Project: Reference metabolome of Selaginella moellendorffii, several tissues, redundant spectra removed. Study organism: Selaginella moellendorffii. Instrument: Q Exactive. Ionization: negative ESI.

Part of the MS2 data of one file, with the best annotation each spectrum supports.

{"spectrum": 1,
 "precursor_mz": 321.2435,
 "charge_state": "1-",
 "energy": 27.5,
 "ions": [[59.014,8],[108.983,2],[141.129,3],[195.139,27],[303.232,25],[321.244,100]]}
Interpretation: C20H33O3-; most likely C20H34O3 as [M-H]-. No structure assigned. Confidence 0.92.

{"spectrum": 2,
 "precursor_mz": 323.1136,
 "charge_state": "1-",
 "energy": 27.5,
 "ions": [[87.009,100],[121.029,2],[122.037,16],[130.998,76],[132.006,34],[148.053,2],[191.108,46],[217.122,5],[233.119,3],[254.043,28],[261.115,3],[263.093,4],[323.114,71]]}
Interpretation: Composition C16H19O7-; not identified further. Confidence 1.00.

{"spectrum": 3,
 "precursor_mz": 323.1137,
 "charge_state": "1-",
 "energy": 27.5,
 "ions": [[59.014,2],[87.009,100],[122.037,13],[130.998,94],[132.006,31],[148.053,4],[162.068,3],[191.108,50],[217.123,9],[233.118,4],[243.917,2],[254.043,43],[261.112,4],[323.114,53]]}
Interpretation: Composition C16H19O7-; not identified further. Confidence 1.00.

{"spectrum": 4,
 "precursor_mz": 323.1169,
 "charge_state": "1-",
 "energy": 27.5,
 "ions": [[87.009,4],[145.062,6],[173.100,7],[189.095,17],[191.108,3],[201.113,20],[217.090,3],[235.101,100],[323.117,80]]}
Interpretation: The ion is best explained as C13H23O7S-.

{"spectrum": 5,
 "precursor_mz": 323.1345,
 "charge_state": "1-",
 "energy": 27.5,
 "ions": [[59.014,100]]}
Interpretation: Composition C13H23O9-; not identified further. Confidence 1.00.

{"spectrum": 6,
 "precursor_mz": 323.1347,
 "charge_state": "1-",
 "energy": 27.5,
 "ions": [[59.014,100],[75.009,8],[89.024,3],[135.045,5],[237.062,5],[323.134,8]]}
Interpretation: Composition C13H23O9-; not identified further. Confidence 1.00.

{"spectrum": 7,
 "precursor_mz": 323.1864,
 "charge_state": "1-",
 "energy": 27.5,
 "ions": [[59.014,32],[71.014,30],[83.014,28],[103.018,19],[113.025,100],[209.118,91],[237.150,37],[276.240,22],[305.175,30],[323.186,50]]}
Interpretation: Composition C18H27O5-; not identified further. Confidence 0.98.

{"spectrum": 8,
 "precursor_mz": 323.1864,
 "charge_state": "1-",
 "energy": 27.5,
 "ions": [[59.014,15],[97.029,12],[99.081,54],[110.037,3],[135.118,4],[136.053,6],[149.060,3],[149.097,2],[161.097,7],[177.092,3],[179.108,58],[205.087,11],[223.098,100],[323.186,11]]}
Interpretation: Composition C18H27O5-; not identified further. Confidence 0.98.
